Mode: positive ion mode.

{"title": 1, "precursor_charge": "1+", "pepmass": 926.3344, "MZ": [163.0392, 164.0435, 325.0918, 326.0928, 347.0708, 474.1284, 477.1364, 478.1386], "relInt": [30, 4, 16, 4, 5, 9, 100, 7], "annotation": ["C9H7O3+", "", "C15H17O8+", "", "", "", "C33H19NO3+•", ""]}
Assignment: The ion is C42H56NO22+. Another ion of the same compound would help confirm this. Elutes at 304 s.

{"title": 2, "precursor_charge": "1+", "pepmass": 731.1846, "MZ": [163.0395, 215.0526, 377.0849, 378.0880, 379.0876], "relInt": [16, 5, 100, 16, 5], "annotation": ["C9H7O3+", "C7H12NaO6+", "C16H18NaO9+", "", "C14H19O12+"]}
Assignment: The ion is C32H36NaO18+. Likely class: Organooxygen compounds. Elutes at 265 s.

{"title": 3, "precursor_charge": "1+", "pepmass": 355.1046, "MZ": [117.0350, 118.0371, 135.0452, 145.0290, 163.0396, 164.0405], "relInt": [16, 5, 27, 27, 100, 7], "annotation": ["", "", "", "C9H5O2+", "C9H7O3+", ""]}
Assignment: Likely formula C16H18O9 ([M+H]+, ion C16H19O9+). Elutes at 238 s.

{"title": 4, "precursor_charge": "1+", "pepmass": 731.1854, "MZ": [163.0393, 185.0215, 215.0556, 331.0788, 359.0706, 377.0840, 378.0873, 379.0838], "relInt": [13, 4, 7, 5, 7, 100, 16, 5], "annotation": ["C9H7O3+", "C9H6NaO3+", "C9H11O6+", "C15H16NaO7+", "", "C16H18NaO9+", "", "C12H20NaO12+"]}
Assignment: The ion is C32H36NaO18+. Likely class: Organooxygen compounds. Elutes at 258 s.

{"title": 5, "precursor_charge": "1+", "pepmass": 496.3427, "MZ": [98.9833, 104.1077, 125.0000, 139.0470, 144.0820, 156.0822, 163.0381, 184.0731, 185.0739, 199.0521, 236.1470, 258.1105, 279.1063, 287.1265, 331.9129, 335.1624, 362.8800, 385.8047, 419.2516, 493.2553, 494.2959, 496.3423], "relInt": [8, 20, 18, 12, 12, 10, 9, 100, 22, 8, 12, 8, 10, 8, 9, 7, 8, 7, 9, 9, 7, 8], "annotation": ["H4O4P+", "C5H14NO+", "C2H6O4P+", "", "", "", "C9H7O3+", "C5H15NO4P+", "", "C9H12O3P+", "", "C8H21NO6P+", "", "C10H24O7P+", "", "", "", "", "", "", "", "C24H51NO7P+ (precursor)"]}
Assignment: The ion is C24H51NO7P+. Likely class: Glycerophospholipids. Elutes at 537 s.

{"title": 6, "precursor_charge": "1+", "pepmass": 355.1039, "MZ": [95.0509, 117.0341, 135.0443, 145.0278, 162.9872, 163.0394, 164.0443, 165.0620, 186.0108, 211.9898, 229.9986, 243.9994, 245.9651, 249.9798, 252.9718, 257.9054, 262.9834, 266.9650, 266.9878, 281.0646, 284.9854, 348.9725], "relInt": [10, 20, 29, 29, 10, 100, 18, 14, 12, 10, 10, 10, 11, 10, 19, 10, 10, 11, 11, 12, 11, 11], "annotation": ["", "C8H5O+", "C8H7O2+", "C9H5O2+", "C4H3O7+", "C9H7O3+", "", "", "", "", "", "", "", "", "", "", "", "", "", "C13H13O7+", "", ""]}
Assignment: The ion is C16H19O9+. Elutes at 143 s.
Ranked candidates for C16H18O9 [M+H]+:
Chlorogenic Acid, O=C(C=Cc1ccc(O)c(O)c1)OC1CC(O)(C(=O)O)CC(O)C1O (0.07)
3-O-caffeoyl-2-(2-propyl)-2-hydroxybutanedioic acid, CC(C)C(O)(C(=O)O)C(OC(=O)C=Cc1ccc(O)c(O)c1)C(=O)O (0.07)
O=COC1(O)CC(O)C(O)C(OC(=O)C=Cc2ccc(O)c(O)c2)C1 (0.04)
Cryptochlorogenic acid, O=C(C=Cc1ccc(O)c(O)c1)OC1C(O)CC(O)(C(=O)O)CC1O (0.04)
not listed (0.78)

{"title": 7, "precursor_charge": "1+", "pepmass": 731.1850, "MZ": [163.0407, 164.0430, 215.0536, 331.0917, 359.0768, 377.0837, 378.0866], "relInt": [25, 5, 4, 5, 6, 100, 26], "annotation": ["", "", "", "", "C18H15O8+", "C16H18NaO9+", ""]}
Assignment: The ion is C32H36NaO18+. Likely class: Organooxygen compounds. Elutes at 260 s.

{"title": 8, "precursor_charge": "1+", "pepmass": 731.1851, "MZ": [163.0389, 215.0532, 359.0761, 377.0840, 378.0863, 379.0910], "relInt": [12, 5, 5, 100, 16, 4], "annotation": ["C9H7O3+", "C7H12NaO6+", "C18H15O8+", "C16H18NaO9+", "", ""]}
Assignment: The ion is C32H36NaO18+. Likely class: Organooxygen compounds. Elutes at 267 s.

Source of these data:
Source: Psychotria acuminata
Mass spectrometer: impact
Preparation in this study: Plant extracts analysed at 10x, 20x or 100x dilution by LC-MS/MS on a Bruker impact QTOF.
Study design: Leaf extracts of several Rubiaceae species (Psychotria, Palicourea, Coussarea) were profiled by LC-MS for metabolite comparison across species. Samples were run at different dilutions with several biological replicates per species.
Run details: material: plant extract; dose: 10x dilution
Dataset: Psychotria Plant Extracts
